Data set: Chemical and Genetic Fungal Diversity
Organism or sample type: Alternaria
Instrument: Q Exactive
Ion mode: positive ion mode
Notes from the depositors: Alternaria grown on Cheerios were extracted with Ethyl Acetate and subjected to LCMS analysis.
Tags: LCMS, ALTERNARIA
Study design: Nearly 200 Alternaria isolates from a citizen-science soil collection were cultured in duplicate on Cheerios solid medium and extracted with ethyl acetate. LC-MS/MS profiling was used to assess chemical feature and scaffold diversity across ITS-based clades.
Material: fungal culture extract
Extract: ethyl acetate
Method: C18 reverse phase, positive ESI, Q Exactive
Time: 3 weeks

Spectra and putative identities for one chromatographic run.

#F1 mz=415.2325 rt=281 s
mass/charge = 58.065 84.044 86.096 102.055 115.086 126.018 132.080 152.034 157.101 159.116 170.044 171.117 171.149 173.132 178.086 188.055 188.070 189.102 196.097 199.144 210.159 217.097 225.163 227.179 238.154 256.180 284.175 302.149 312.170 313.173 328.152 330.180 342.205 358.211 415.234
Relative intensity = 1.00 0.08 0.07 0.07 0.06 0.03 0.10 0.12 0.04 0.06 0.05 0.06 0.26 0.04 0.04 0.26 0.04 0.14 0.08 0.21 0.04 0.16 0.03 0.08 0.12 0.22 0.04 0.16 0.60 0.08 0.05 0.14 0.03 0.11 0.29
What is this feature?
Assigned ions: 312.170 C18H22N3O2+, 58.065 C3H8N+. [M+H]+ of C22H30N4O4. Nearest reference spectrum Tentoxin, N1(C)C(=O)C(CC(C)C)NC(=O)C(C)N(C)C(=O)CNC(=O)C1=Cc1ccccc1; the fit is partial, so an isomer is as likely. (Organic acids and derivatives > Carboxylic acids and derivatives)

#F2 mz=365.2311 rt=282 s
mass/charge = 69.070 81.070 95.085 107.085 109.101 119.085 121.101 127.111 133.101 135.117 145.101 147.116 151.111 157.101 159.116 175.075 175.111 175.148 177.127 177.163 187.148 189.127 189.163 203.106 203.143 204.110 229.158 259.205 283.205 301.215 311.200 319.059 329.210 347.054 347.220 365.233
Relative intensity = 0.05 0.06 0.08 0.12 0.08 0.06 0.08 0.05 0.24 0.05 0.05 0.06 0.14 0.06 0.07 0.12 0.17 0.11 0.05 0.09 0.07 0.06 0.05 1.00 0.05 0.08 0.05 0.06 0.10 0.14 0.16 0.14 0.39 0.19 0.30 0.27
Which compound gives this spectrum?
Composition C21H33O5+; not identified further.

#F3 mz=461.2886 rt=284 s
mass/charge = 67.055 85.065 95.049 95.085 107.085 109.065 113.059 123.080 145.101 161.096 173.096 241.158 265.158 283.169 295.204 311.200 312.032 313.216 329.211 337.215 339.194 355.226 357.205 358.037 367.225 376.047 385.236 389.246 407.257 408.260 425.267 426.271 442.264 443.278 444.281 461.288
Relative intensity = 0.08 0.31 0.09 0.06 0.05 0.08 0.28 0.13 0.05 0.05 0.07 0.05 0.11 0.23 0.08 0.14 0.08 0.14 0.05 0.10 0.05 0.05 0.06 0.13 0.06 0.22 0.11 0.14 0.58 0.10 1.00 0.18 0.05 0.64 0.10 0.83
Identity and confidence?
Composition C27H41O6+; not identified further.

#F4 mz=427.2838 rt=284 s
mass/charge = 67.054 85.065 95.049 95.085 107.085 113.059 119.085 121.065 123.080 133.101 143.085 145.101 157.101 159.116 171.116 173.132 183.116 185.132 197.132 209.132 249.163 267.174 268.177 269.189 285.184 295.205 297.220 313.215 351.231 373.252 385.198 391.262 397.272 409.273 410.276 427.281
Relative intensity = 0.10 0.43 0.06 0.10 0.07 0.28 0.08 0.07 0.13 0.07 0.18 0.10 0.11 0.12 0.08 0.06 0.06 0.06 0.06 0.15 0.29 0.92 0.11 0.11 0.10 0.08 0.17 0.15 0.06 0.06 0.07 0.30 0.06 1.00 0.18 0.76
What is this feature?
Main product ions: 409.273 C27H37O3+, 391.262 C27H35O2+, 267.174 C19H23O+, 85.065 C5H9O+. Composition C27H39O4+; not identified further. Likely class: Steroids and steroid derivatives.

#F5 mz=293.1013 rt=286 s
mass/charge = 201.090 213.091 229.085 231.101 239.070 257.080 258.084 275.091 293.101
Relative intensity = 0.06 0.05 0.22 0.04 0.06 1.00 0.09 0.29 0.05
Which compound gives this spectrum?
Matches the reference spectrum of Altenuene. Formula C15H16O6, ion [M+H]+, structure C1(O)CC2(C)OC(=O)c3c(O)cc(OC)cc3C2=CC1O. Class: Benzopyrans.

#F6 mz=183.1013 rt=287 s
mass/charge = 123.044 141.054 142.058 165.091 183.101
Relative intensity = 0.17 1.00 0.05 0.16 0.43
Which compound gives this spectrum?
Main product ions: 165.091 C10H13O2+, 141.054 C7H9O3+, 123.044 C7H7O2+. Ion C10H15O3+, likely [M+H]+ of C10H14O3; structure open.
Structure candidates for C10H14O3 [M+H]+, most likely first: CC1CCC2=C(CC(O)CC2=O)O1 (in silico), p=6% | CC1CCC2=C(O1)C(O)CCC2=O (in silico), p=6% | CC(C)C1CC2=C(OCCO2)C1=O, p=3% | Phomopone A, CC1CCC2=C(CCC(O)C2=O)O1, p=3% | CC1CC(O)C2=C(CCCC2=O)O1 (in silico), p=3% | not listed, p=79%

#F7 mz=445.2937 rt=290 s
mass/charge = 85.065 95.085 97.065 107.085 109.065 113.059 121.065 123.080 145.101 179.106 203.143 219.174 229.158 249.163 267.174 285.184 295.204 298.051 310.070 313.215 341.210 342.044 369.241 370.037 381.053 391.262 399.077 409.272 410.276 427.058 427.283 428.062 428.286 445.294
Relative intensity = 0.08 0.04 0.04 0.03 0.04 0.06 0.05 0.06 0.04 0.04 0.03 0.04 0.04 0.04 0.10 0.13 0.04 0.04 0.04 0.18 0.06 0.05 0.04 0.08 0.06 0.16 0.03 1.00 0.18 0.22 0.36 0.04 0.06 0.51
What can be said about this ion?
Composition C27H41O5+; not identified further.

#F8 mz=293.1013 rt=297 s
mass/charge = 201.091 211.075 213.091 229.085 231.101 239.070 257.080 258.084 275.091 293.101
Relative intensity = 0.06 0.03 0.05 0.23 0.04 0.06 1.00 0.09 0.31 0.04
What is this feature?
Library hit: Altenuene; C15H16O6; [M+H]+; COc1cc(O)c2c(c1)C1=CC(O)C(O)CC1(C)OC2=O. Compound class: Benzopyrans.

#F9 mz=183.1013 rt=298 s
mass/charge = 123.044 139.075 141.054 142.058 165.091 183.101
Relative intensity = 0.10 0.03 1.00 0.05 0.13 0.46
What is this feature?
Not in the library, but it fragments like 2-Methyl-5-(prop-1-en-2-yl)cyclohex-3-enone (C=C(C)C1C=CC(C)C(=O)C1) offset by +31.9898 = +O2. That gives C10H14O3 ([M+H]+). Suggests two more oxygens. The link is tentative.

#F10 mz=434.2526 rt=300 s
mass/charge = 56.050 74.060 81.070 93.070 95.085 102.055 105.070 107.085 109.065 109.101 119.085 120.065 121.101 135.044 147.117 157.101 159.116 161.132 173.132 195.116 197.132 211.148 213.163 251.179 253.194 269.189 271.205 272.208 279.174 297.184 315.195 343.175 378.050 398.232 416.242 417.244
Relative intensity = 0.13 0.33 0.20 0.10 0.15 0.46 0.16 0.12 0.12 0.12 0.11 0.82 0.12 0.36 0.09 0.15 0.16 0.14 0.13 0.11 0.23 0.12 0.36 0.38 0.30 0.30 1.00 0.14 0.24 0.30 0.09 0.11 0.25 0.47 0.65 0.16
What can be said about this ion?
Ion C24H36NO6+, likely [M+H]+ of C24H35NO6; structure open.

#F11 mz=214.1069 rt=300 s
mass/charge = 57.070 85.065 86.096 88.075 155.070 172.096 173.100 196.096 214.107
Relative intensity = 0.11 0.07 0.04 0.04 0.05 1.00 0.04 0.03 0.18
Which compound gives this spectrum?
Composition C10H16NO4+; not identified further.

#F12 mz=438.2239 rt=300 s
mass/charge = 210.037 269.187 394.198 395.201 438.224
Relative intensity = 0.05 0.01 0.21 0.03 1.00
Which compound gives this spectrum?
Ion C24H33NNaO5+, likely [M+Na]+ of C24H33NO5; structure open.

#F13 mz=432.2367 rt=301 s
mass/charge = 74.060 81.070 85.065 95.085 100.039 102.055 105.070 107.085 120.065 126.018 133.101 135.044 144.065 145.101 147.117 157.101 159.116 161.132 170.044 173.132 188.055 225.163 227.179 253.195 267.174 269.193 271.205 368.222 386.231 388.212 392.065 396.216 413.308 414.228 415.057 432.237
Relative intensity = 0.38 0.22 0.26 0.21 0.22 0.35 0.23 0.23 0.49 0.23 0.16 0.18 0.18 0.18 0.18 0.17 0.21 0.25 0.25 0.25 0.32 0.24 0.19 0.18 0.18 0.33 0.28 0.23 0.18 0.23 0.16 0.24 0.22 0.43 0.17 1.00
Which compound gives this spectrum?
Best ion formula, uncertain: C24H34NO6+.

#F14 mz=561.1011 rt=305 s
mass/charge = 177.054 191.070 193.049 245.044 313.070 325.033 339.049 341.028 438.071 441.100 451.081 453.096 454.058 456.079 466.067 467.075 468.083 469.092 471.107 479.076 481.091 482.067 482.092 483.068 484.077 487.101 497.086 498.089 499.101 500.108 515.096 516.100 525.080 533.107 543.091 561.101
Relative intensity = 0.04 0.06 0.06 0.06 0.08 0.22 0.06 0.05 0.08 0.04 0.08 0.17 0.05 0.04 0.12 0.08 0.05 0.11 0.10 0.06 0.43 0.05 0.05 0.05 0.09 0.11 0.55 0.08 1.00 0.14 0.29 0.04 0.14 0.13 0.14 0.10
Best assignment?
Ion C29H21O12+, likely [M+H]+ of C29H20O12; structure open.
Structure candidates for C29H20O12 [M+H]+, most likely first: Verrulactone E, COc1cc(O)c2c(c1)C1=CC(=O)C3(O)c4c(OC)cc(O)c5c(=O)oc6cc(O)c(O)c(c6c45)C3C1(C)OC2=O, p=8% | Alternarlactone B, COc1cc(O)c2c(c1)C1=CC(=O)C3(O)Oc4c(O)cc5oc(=O)c6c(O)cc(OC)cc6c5c4C3C1(C)OC2=O, p=3% | not listed, p=89%

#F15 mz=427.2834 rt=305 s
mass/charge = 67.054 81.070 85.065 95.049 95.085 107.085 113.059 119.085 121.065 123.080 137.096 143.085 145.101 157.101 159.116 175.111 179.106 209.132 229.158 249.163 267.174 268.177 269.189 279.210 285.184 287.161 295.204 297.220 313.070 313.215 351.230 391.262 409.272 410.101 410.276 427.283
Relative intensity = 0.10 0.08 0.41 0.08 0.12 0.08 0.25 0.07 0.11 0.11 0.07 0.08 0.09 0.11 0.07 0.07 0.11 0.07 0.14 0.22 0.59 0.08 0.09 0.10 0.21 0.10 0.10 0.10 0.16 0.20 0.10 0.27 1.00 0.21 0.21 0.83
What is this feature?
Main product ions: 409.272 C27H37O3+, 391.262 C27H35O2+, 267.174 C19H23O+, 85.065 C5H9O+. Composition C27H39O4+; not identified further. Likely class: Steroids and steroid derivatives.

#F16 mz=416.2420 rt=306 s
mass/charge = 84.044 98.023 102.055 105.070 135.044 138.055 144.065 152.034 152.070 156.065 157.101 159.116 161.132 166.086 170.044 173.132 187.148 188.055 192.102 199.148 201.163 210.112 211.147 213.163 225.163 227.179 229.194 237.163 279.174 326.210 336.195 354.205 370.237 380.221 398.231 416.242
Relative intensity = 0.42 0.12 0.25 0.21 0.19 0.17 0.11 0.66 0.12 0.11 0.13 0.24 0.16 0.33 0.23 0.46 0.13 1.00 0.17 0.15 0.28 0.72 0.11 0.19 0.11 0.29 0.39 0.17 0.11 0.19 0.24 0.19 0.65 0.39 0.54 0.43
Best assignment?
Ion C24H34NO5+, likely [M+H]+ of C24H33NO5; structure open.

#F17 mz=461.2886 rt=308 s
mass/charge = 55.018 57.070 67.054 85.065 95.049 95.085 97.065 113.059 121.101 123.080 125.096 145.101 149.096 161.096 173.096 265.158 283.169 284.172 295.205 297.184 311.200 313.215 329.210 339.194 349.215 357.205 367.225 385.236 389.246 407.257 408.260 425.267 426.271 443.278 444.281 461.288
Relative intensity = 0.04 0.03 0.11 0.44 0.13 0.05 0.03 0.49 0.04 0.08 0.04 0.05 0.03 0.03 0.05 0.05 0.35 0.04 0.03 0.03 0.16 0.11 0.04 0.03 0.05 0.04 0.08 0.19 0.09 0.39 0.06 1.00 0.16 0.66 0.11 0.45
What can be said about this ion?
Composition C27H41O6+; not identified further.

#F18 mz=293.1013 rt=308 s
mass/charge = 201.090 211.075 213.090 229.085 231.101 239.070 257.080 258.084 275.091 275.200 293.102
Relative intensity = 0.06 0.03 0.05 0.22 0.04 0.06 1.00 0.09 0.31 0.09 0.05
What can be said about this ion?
Neutral losses: H2O (water) to 275.091, H4O2 (two waters) to 257.080. Tentative: Altenuene (C15H16O6, [M+H]+), C1(=O)OC2(C)CC(O)C(O)C=C2c2cc(OC)cc(O)c21, or a close isomer.
